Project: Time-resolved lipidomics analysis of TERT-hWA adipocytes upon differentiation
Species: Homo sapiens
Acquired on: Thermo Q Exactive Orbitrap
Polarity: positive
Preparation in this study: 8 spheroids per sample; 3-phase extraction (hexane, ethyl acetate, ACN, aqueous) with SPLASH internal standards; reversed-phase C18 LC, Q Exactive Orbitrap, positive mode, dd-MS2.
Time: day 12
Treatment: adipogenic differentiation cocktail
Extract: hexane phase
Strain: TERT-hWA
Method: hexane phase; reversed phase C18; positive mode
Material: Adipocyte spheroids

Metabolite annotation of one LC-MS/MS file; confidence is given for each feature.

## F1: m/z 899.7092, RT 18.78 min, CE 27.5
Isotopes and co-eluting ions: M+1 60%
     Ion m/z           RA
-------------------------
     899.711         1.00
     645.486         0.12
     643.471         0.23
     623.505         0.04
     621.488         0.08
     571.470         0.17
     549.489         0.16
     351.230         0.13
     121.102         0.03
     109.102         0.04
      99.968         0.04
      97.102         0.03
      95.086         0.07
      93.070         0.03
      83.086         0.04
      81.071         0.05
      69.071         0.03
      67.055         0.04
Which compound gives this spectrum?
C57H96NaO6+; most likely C57H96O6 as [M+Na]+. No structure assigned. Likely class: Glycerolipids. (p = 0.96).
Peak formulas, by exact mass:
  899.711: C57H96NaO6+ precursor
  645.486: C41H66NaO4+
  643.471: C41H64NaO4+
  571.470: C35H64NaO4+
  351.230: C22H32NaO2+
  121.102: C9H13+
  109.102: C8H13+
  97.102: C7H13+
  95.086: C7H11+
  93.070: C7H9+
  83.086: C6H11+
  81.071: C6H9+
  69.071: C5H9+
  67.055: C5H7+

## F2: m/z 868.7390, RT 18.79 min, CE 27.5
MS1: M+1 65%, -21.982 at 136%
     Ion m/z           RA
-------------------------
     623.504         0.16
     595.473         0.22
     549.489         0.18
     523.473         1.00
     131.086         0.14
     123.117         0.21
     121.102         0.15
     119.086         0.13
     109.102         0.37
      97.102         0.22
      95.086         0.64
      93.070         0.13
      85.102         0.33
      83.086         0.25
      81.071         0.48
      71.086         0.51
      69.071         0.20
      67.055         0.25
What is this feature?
C55H98NO6+; most likely C55H94O6 as [M+NH4]+. No structure assigned. Likely class: Glycerolipids. (p = 1.00).
Peak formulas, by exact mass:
  623.504: C41H67O4+
  595.473: C39H63O4+
  549.489: C35H65O4+
  523.473: C33H63O4+
  131.086: C10H11+
  123.117: C9H15+
  121.102: C9H13+
  119.086: C9H11+
  109.102: C8H13+
  97.102: C7H13+
  95.086: C7H11+
  93.070: C7H9+
  85.102: C6H13+
  83.086: C6H11+
  81.071: C6H9+
  71.086: C5H11+
  69.071: C5H9+
  67.055: C5H7+

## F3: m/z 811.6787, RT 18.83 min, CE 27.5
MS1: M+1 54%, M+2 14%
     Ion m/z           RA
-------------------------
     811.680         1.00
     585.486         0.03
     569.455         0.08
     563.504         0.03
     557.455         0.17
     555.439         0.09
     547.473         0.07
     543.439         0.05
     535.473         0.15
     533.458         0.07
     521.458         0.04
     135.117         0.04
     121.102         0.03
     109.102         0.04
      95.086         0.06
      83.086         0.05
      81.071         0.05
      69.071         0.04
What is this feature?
C50H92NaO6+; most likely C50H92O6 as [M+Na]+. No structure assigned. Likely class: Glycerolipids. (p = 0.95).
Peak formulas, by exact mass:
  811.680: C50H92NaO6+ precursor
  585.486: C36H66NaO4+
  569.455: C35H62NaO4+
  557.455: C34H62NaO4+
  555.439: C34H60NaO4+
  543.439: C33H60NaO4+
  135.117: C10H15+
  121.102: C9H13+
  109.102: C8H13+
  95.086: C7H11+
  83.086: C6H11+
  81.071: C6H9+
  69.071: C5H9+

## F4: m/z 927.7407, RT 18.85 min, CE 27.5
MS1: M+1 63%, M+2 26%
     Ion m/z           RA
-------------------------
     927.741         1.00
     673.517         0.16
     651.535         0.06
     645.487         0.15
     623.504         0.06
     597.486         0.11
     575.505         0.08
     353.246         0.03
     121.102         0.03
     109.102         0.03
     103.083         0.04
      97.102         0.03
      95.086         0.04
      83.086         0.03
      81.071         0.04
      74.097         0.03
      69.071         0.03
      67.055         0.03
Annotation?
C59H100NaO6+; most likely C59H100O6 as [M+Na]+. No structure assigned. Likely class: Glycerolipids. (p = 0.95).
Peak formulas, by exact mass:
  927.741: C59H100NaO6+ precursor
  673.517: C43H70NaO4+
  645.487: C41H66NaO4+
  597.486: C37H66NaO4+
  353.246: C22H34NaO2+
  121.102: C9H13+
  109.102: C8H13+
  97.102: C7H13+
  95.086: C7H11+
  83.086: C6H11+
  81.071: C6H9+
  69.071: C5H9+
  67.055: C5H7+

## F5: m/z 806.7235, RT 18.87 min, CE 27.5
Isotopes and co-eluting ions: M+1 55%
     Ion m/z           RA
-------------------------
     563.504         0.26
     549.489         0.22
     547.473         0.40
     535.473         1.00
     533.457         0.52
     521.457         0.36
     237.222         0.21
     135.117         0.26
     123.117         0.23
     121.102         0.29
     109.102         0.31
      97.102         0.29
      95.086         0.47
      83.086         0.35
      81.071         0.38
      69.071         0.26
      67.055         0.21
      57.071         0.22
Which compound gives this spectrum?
Level 3: TG 47:2 | C50H92O6 | [M+NH4]+. Sum composition; the individual chains are not resolved.
Peak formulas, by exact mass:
  563.504: C36H67O4+
  549.489: C35H65O4+
  547.473: C35H63O4+
  535.473: C34H63O4+
  533.457: C34H61O4+
  521.457: C33H61O4+
  237.222: C16H29O+
  135.117: C10H15+
  123.117: C9H15+
  121.102: C9H13+
  109.102: C8H13+
  97.102: C7H13+
  95.086: C7H11+
  83.086: C6H11+
  81.071: C6H9+
  69.071: C5H9+
  67.055: C5H7+
  57.071: C4H9+

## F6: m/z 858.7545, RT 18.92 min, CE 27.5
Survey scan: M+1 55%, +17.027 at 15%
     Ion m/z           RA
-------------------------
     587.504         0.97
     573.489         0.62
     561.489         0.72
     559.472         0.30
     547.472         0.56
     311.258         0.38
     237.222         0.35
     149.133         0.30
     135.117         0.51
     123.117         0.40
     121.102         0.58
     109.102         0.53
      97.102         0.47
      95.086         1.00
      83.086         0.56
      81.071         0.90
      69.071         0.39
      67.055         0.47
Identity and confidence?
Level 3: TG 51:4 | C54H96O6 | [M+NH4]+.
Peak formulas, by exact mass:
  587.504: C38H67O4+
  573.489: C37H65O4+
  561.489: C36H65O4+
  311.258: C19H35O3+
  237.222: C16H29O+
  149.133: C11H17+
  135.117: C10H15+
  123.117: C9H15+
  121.102: C9H13+
  109.102: C8H13+
  97.102: C7H13+
  95.086: C7H11+
  83.086: C6H11+
  81.071: C6H9+
  69.071: C5H9+
  67.055: C5H7+

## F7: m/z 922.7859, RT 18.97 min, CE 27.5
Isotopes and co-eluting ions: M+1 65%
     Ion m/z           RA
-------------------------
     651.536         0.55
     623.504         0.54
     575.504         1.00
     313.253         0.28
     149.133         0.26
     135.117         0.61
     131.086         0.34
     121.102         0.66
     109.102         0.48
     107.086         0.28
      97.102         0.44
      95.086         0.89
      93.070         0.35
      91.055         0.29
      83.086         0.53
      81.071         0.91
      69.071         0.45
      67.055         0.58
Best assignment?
Lipid: TG 56:7 (C59H100O6, [M+NH4]+).
Peak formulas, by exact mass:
  651.536: C43H71O4+
  623.504: C41H67O4+
  575.504: C37H67O4+
  313.253: C22H33O+
  149.133: C11H17+
  135.117: C10H15+
  131.086: C10H11+
  121.102: C9H13+
  109.102: C8H13+
  107.086: C8H11+
  97.102: C7H13+
  95.086: C7H11+
  93.070: C7H9+
  91.055: C7H7+
  83.086: C6H11+
  81.071: C6H9+
  69.071: C5H9+
  67.055: C5H7+

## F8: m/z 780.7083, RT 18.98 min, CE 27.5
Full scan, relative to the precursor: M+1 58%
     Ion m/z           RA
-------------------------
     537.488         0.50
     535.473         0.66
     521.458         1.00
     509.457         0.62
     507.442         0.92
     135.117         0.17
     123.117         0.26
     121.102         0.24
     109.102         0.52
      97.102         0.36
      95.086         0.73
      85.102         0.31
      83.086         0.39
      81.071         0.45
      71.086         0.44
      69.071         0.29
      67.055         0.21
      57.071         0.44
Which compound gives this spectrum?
Lipid: TG 45:1 (C48H90O6, [M+NH4]+). Sum composition; the individual chains are not resolved.
Peak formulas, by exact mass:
  537.488: C34H65O4+
  535.473: C34H63O4+
  521.458: C33H61O4+
  509.457: C32H61O4+
  507.442: C32H59O4+
  135.117: C10H15+
  123.117: C9H15+
  121.102: C9H13+
  109.102: C8H13+
  97.102: C7H13+
  95.086: C7H11+
  85.102: C6H13+
  83.086: C6H11+
  81.071: C6H9+
  71.086: C5H11+
  69.071: C5H9+
  67.055: C5H7+
  57.071: C4H9+

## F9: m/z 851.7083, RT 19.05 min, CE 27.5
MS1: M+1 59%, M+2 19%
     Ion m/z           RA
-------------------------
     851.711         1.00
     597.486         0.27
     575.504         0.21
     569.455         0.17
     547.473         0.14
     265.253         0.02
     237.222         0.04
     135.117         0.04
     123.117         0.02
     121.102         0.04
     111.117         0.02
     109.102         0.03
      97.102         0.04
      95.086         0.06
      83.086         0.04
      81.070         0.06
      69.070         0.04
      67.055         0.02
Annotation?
C53H96NaO6+; most likely C53H96O6 as [M+Na]+. No structure assigned. Likely class: Glycerolipids. (p = 0.92).
Peak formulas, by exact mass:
  851.711: C53H96NaO6+ precursor
  597.486: C37H66NaO4+
  569.455: C35H62NaO4+
  265.253: C18H33O+
  237.222: C16H29O+
  135.117: C10H15+
  123.117: C9H15+
  121.102: C9H13+
  111.117: C8H15+
  109.102: C8H13+
  97.102: C7H13+
  95.086: C7H11+
  83.086: C6H11+
  81.070: C6H9+
  69.070: C5H9+
  67.055: C5H7+

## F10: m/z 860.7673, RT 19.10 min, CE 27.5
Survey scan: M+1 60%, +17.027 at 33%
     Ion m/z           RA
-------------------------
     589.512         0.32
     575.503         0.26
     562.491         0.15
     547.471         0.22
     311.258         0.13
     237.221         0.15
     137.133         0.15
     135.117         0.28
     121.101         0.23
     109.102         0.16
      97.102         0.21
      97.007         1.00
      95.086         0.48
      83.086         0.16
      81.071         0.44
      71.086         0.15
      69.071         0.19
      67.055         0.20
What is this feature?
triacylglycerol; TG 51:3; C54H98O6; [M+NH4]+.
Peak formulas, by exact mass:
  311.258: C19H35O3+
  237.221: C16H29O+
  137.133: C10H17+
  135.117: C10H15+
  121.101: C9H13+
  109.102: C8H13+
  97.102: C7H13+
  95.086: C7H11+
  83.086: C6H11+
  81.071: C6H9+
  71.086: C5H11+
  69.071: C5H9+
  67.055: C5H7+

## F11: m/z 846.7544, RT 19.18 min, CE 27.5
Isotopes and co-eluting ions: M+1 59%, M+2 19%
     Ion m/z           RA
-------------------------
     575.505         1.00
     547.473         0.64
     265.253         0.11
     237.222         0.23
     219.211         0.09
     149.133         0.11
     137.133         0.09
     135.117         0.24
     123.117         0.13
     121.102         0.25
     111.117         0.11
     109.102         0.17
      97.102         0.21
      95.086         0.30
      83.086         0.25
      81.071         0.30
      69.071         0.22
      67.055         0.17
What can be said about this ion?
triacylglycerol; TG 50:3; C53H96O6; [M+NH4]+. Sum composition; the individual chains are not resolved.
Peak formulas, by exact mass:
  575.505: C37H67O4+
  547.473: C35H63O4+
  265.253: C18H33O+
  237.222: C16H29O+
  219.211: C16H27+
  149.133: C11H17+
  137.133: C10H17+
  135.117: C10H15+
  123.117: C9H15+
  121.102: C9H13+
  111.117: C8H15+
  109.102: C8H13+
  97.102: C7H13+
  95.086: C7H11+
  83.086: C6H11+
  81.071: C6H9+
  69.071: C5H9+
  67.055: C5H7+

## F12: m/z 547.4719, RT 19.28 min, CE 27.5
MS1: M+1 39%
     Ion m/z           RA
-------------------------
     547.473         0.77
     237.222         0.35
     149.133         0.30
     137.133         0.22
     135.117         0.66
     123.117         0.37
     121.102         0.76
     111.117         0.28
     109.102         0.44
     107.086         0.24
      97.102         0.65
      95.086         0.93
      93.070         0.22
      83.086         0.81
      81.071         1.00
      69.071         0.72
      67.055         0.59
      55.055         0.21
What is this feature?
The ion is C35H63O4+. Likely class: Glycerolipids. (p = 0.99).
Peak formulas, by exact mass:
  547.473: C35H63O4+ precursor
  237.222: C16H29O+
  149.133: C11H17+
  137.133: C10H17+
  135.117: C10H15+
  123.117: C9H15+
  121.102: C9H13+
  111.117: C8H15+
  109.102: C8H13+
  107.086: C8H11+
  97.102: C7H13+
  95.086: C7H11+
  93.070: C7H9+
  83.086: C6H11+
  81.071: C6H9+
  69.071: C5H9+
  67.055: C5H7+
  55.055: C4H7+

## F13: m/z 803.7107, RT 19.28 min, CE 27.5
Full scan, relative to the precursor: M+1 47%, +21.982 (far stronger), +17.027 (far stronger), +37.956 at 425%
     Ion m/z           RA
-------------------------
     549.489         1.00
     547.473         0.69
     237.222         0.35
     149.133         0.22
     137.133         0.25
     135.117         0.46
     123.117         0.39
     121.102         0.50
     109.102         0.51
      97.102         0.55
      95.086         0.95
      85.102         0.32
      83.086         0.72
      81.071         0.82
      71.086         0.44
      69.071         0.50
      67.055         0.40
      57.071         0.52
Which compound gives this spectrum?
C51H95O6+; most likely C51H94O6 as [M+H]+. No structure assigned. Likely class: Glycerolipids. (p = 0.96).
Peak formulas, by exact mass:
  549.489: C35H65O4+
  547.473: C35H63O4+
  237.222: C16H29O+
  149.133: C11H17+
  137.133: C10H17+
  135.117: C10H15+
  123.117: C9H15+
  121.102: C9H13+
  109.102: C8H13+
  97.102: C7H13+
  95.086: C7H11+
  85.102: C6H13+
  83.086: C6H11+
  81.071: C6H9+
  71.086: C5H11+
  69.071: C5H9+
  67.055: C5H7+
  57.071: C4H9+

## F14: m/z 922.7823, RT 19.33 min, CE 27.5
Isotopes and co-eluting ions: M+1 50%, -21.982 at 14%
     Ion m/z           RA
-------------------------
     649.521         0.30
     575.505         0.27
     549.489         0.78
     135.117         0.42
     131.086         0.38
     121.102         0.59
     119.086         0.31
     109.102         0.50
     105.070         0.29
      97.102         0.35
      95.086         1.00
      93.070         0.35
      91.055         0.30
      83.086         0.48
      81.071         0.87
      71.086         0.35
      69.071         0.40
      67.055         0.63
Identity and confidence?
[M+NH4]+ of TG 56:7, C59H100O6 (rule-based lipid annotation).
Peak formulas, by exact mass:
  649.521: C43H69O4+
  575.505: C37H67O4+
  549.489: C35H65O4+
  135.117: C10H15+
  131.086: C10H11+
  121.102: C9H13+
  119.086: C9H11+
  109.102: C8H13+
  105.070: C8H9+
  97.102: C7H13+
  95.086: C7H11+
  93.070: C7H9+
  91.055: C7H7+
  83.086: C6H11+
  81.071: C6H9+
  71.086: C5H11+
  69.071: C5H9+
  67.055: C5H7+

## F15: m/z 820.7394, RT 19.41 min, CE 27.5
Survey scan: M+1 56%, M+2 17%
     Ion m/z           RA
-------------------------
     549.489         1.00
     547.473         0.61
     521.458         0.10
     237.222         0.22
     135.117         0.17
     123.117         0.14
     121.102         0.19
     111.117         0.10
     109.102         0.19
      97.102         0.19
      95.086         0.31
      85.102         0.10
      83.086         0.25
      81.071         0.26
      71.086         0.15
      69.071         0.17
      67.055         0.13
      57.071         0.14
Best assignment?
triacylglycerol; TG 48:2; C51H94O6; [M+NH4]+.
Peak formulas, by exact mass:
  549.489: C35H65O4+
  547.473: C35H63O4+
  521.458: C33H61O4+
  237.222: C16H29O+
  135.117: C10H15+
  123.117: C9H15+
  121.102: C9H13+
  111.117: C8H15+
  109.102: C8H13+
  97.102: C7H13+
  95.086: C7H11+
  85.102: C6H13+
  83.086: C6H11+
  81.071: C6H9+
  71.086: C5H11+
  69.071: C5H9+
  67.055: C5H7+
  57.071: C4H9+

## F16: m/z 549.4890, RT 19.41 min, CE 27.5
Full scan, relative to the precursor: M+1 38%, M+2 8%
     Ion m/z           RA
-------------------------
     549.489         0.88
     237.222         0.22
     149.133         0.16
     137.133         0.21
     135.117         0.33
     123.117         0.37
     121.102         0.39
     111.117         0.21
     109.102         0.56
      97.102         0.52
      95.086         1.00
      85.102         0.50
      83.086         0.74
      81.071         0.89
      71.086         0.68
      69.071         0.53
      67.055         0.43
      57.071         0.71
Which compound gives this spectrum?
The ion is C35H65O4+. Likely class: Glycerolipids. (p = 1.00).
Peak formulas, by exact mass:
  549.489: C35H65O4+ precursor
  237.222: C16H29O+
  149.133: C11H17+
  137.133: C10H17+
  135.117: C10H15+
  123.117: C9H15+
  121.102: C9H13+
  111.117: C8H15+
  109.102: C8H13+
  97.102: C7H13+
  95.086: C7H11+
  85.102: C6H13+
  83.086: C6H11+
  81.071: C6H9+
  71.086: C5H11+
  69.071: C5H9+
  67.055: C5H7+
  57.071: C4H9+

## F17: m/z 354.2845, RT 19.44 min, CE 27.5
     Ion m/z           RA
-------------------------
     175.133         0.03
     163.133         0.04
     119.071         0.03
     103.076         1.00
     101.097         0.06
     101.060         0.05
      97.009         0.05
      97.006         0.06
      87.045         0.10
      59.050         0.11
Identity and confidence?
C17H40NO6+; most likely C17H36O6 as [M+NH4]+. No structure assigned. Likely class: Organooxygen compounds. (p = 0.93).
Peak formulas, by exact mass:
  163.133: C8H19O3+
  103.076: C5H11O2+
  101.097: C6H13O+
  101.060: C5H9O2+
  87.045: C4H7O2+
  59.050: C3H7O+
Ranked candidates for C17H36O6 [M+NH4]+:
  0.24 CCCCOCCOCCOCOCCOCCOCCCC
  0.76 not listed

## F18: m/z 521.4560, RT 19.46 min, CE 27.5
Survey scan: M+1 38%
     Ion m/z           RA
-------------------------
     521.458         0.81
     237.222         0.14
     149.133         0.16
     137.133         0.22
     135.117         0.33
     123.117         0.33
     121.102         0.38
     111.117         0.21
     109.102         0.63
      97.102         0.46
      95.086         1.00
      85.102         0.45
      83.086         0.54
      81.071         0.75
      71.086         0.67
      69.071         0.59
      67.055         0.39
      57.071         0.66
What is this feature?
The ion is C33H61O4+. Likely class: Glycerolipids. (p = 0.99).
Peak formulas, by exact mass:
  521.458: C33H61O4+ precursor
  237.222: C16H29O+
  149.133: C11H17+
  137.133: C10H17+
  135.117: C10H15+
  123.117: C9H15+
  121.102: C9H13+
  111.117: C8H15+
  109.102: C8H13+
  97.102: C7H13+
  95.086: C7H11+
  85.102: C6H13+
  83.086: C6H11+
  81.071: C6H9+
  71.086: C5H11+
  69.071: C5H9+
  67.055: C5H7+
  57.071: C4H9+

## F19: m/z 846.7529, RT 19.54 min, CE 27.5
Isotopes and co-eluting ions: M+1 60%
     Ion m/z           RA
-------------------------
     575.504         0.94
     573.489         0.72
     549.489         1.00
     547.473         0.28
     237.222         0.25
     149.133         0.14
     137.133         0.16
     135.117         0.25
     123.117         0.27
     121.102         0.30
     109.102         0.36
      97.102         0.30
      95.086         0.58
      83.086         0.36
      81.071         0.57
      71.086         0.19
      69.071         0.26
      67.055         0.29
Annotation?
triacylglycerol; TG 50:3; C53H96O6; [M+NH4]+.
Peak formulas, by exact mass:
  575.504: C37H67O4+
  573.489: C37H65O4+
  549.489: C35H65O4+
  547.473: C35H63O4+
  237.222: C16H29O+
  149.133: C11H17+
  137.133: C10H17+
  135.117: C10H15+
  123.117: C9H15+
  121.102: C9H13+
  109.102: C8H13+
  97.102: C7H13+
  95.086: C7H11+
  83.086: C6H11+
  81.071: C6H9+
  71.086: C5H11+
  69.071: C5H9+
  67.055: C5H7+

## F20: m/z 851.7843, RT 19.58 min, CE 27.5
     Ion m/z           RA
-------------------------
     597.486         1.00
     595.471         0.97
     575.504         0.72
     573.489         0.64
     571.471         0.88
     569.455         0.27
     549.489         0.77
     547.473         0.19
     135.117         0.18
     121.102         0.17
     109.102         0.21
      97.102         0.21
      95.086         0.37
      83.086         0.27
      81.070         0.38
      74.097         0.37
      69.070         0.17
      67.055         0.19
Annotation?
The ion is C52H103N2O6+. Another ion of the same compound would help confirm this. (p = 0.93).
Peak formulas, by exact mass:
  597.486: C34H65N2O6+
  575.504: C32H67N2O6+
  573.489: C32H65N2O6+
  571.471: C32H63N2O6+
  569.455: C32H61N2O6+
  549.489: C35H65O4+
  135.117: C10H15+
  121.102: C9H13+
  109.102: C8H13+
  97.102: C7H13+
  95.086: C7H11+
  83.086: C6H11+
  81.070: C6H9+
  74.097: C4H12N+
  69.070: C5H9+
  67.055: C5H7+

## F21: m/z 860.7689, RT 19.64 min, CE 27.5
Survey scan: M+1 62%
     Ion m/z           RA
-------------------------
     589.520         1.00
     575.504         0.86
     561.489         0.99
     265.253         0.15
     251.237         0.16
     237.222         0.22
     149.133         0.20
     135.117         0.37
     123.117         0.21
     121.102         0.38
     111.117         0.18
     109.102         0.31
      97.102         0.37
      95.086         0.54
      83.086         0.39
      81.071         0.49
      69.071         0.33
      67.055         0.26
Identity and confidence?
[M+NH4]+ of TG 51:3, C54H98O6 (rule-based lipid annotation). Sum composition; the individual chains are not resolved.
Peak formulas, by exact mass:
  589.520: C38H69O4+
  575.504: C37H67O4+
  561.489: C36H65O4+
  265.253: C18H33O+
  251.237: C17H31O+
  237.222: C16H29O+
  149.133: C11H17+
  135.117: C10H15+
  123.117: C9H15+
  121.102: C9H13+
  111.117: C8H15+
  109.102: C8H13+
  97.102: C7H13+
  95.086: C7H11+
  83.086: C6H11+
  81.071: C6H9+
  69.071: C5H9+
  67.055: C5H7+

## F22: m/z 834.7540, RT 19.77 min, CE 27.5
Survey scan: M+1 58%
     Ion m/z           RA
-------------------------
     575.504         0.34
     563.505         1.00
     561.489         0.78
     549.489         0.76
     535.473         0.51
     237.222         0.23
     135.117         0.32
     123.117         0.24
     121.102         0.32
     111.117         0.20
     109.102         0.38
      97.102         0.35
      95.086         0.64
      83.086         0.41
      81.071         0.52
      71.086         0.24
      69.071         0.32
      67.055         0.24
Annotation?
Level 3: TG 49:2 | C52H96O6 | [M+NH4]+.
Peak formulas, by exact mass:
  575.504: C37H67O4+
  563.505: C36H67O4+
  561.489: C36H65O4+
  549.489: C35H65O4+
  535.473: C34H63O4+
  237.222: C16H29O+
  135.117: C10H15+
  123.117: C9H15+
  121.102: C9H13+
  111.117: C8H15+
  109.102: C8H13+
  97.102: C7H13+
  95.086: C7H11+
  83.086: C6H11+
  81.071: C6H9+
  71.086: C5H11+
  69.071: C5H9+
  67.055: C5H7+

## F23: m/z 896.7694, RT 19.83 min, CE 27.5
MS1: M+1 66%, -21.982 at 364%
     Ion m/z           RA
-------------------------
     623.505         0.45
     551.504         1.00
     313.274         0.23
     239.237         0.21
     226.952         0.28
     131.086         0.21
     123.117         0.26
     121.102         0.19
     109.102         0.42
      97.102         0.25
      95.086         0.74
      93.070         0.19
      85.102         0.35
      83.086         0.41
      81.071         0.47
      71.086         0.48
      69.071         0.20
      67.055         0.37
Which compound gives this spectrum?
C57H102NO6+; most likely C57H98O6 as [M+NH4]+. No structure assigned. Likely class: Glycerolipids. (p = 0.98).
Peak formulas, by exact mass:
  623.505: C41H67O4+
  551.504: C35H67O4+
  313.274: C19H37O3+
  239.237: C16H31O+
  131.086: C10H11+
  123.117: C9H15+
  121.102: C9H13+
  109.102: C8H13+
  97.102: C7H13+
  95.086: C7H11+
  93.070: C7H9+
  85.102: C6H13+
  83.086: C6H11+
  81.071: C6H9+
  71.086: C5H11+
  69.071: C5H9+
  67.055: C5H7+

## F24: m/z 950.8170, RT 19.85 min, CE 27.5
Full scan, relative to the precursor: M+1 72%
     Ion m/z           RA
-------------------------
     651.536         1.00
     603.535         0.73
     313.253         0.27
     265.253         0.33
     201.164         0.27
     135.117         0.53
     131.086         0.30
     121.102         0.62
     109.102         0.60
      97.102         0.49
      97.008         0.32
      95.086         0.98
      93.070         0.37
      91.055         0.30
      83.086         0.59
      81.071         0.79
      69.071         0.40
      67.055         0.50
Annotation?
Level 3: TG 58:7 | C61H104O6 | [M+NH4]+.
Peak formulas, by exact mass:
  651.536: C43H71O4+
  603.535: C39H71O4+
  313.253: C22H33O+
  265.253: C18H33O+
  201.164: C15H21+
  135.117: C10H15+
  131.086: C10H11+
  121.102: C9H13+
  109.102: C8H13+
  97.102: C7H13+
  95.086: C7H11+
  93.070: C7H9+
  91.055: C7H7+
  83.086: C6H11+
  81.071: C6H9+
  69.071: C5H9+
  67.055: C5H7+

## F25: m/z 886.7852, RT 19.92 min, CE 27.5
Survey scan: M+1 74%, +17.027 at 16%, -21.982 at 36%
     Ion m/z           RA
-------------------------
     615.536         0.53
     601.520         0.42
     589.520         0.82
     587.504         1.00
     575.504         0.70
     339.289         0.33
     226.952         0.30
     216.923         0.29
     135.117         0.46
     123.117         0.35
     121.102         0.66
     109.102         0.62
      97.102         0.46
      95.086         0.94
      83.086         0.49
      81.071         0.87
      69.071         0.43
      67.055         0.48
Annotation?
Level 3: TG 53:4 | C56H100O6 | [M+NH4]+.
Peak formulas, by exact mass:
  615.536: C40H71O4+
  601.520: C39H69O4+
  589.520: C38H69O4+
  587.504: C38H67O4+
  575.504: C37H67O4+
  135.117: C10H15+
  123.117: C9H15+
  121.102: C9H13+
  109.102: C8H13+
  97.102: C7H13+
  95.086: C7H11+
  83.086: C6H11+
  81.071: C6H9+
  69.071: C5H9+
  67.055: C5H7+

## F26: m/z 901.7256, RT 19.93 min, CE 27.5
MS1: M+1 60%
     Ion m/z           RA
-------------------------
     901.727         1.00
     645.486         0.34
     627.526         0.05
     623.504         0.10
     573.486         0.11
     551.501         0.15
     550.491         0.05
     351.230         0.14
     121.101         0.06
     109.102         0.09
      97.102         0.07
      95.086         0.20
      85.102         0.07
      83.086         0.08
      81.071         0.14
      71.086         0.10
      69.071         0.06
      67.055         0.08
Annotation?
C57H98NaO6+; most likely C57H98O6 as [M+Na]+. No structure assigned. Likely class: Glycerolipids. (p = 0.95).
Peak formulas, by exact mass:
  901.727: C57H98NaO6+ precursor
  645.486: C41H66NaO4+
  573.486: C35H66NaO4+
  551.501: C33H68NaO4+
  351.230: C22H32NaO2+
  121.101: C9H13+
  109.102: C8H13+
  97.102: C7H13+
  95.086: C7H11+
  85.102: C6H13+
  83.086: C6H11+
  81.071: C6H9+
  71.086: C5H11+
  69.071: C5H9+
  67.055: C5H7+

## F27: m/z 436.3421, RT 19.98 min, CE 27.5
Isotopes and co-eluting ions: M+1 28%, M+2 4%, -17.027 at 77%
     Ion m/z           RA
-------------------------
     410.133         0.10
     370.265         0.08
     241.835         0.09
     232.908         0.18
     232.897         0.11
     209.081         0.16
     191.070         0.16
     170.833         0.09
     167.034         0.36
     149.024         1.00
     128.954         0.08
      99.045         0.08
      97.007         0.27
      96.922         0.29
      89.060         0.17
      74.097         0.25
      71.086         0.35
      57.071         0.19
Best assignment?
The ion is C26H46NO4+. Likely class: Benzene and substituted derivatives. (p = 1.00).
Peak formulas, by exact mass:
  209.081: C11H13O4+
  191.070: C11H11O3+
  167.034: C8H7O4+
  149.024: C8H5O3+
  99.045: C5H7O2+
  71.086: C5H11+
  57.071: C4H9+

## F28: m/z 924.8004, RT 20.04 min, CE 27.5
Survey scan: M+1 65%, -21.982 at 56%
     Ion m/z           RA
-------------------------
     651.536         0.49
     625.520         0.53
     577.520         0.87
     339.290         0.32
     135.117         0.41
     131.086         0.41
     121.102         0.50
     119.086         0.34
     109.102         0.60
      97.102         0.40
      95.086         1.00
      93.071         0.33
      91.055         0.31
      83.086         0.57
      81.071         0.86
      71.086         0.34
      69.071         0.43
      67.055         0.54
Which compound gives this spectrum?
Level 3: TG 56:6 | C59H102O6 | [M+NH4]+.
Peak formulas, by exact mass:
  651.536: C43H71O4+
  625.520: C41H69O4+
  577.520: C37H69O4+
  339.290: C21H39O3+
  135.117: C10H15+
  131.086: C10H11+
  121.102: C9H13+
  119.086: C9H11+
  109.102: C8H13+
  97.102: C7H13+
  95.086: C7H11+
  93.071: C7H9+
  91.055: C7H7+
  83.086: C6H11+
  81.071: C6H9+
  71.086: C5H11+
  69.071: C5H9+
  67.055: C5H7+

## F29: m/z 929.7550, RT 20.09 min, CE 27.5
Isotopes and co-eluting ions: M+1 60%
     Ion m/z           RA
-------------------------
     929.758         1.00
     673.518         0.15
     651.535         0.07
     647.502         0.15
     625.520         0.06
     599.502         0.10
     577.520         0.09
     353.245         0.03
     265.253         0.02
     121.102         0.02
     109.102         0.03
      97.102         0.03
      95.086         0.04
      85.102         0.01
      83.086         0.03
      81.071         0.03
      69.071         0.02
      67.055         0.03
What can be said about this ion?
Tentative composition C59H102NaO6+.
Peak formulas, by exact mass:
  929.758: C59H102NaO6+ precursor
  673.518: C43H70NaO4+
  647.502: C41H68NaO4+
  599.502: C37H68NaO4+
  265.253: C18H33O+
  121.102: C9H13+
  109.102: C8H13+
  97.102: C7H13+
  95.086: C7H11+
  85.102: C6H13+
  83.086: C6H11+
  81.071: C6H9+
  69.071: C5H9+
  67.055: C5H7+
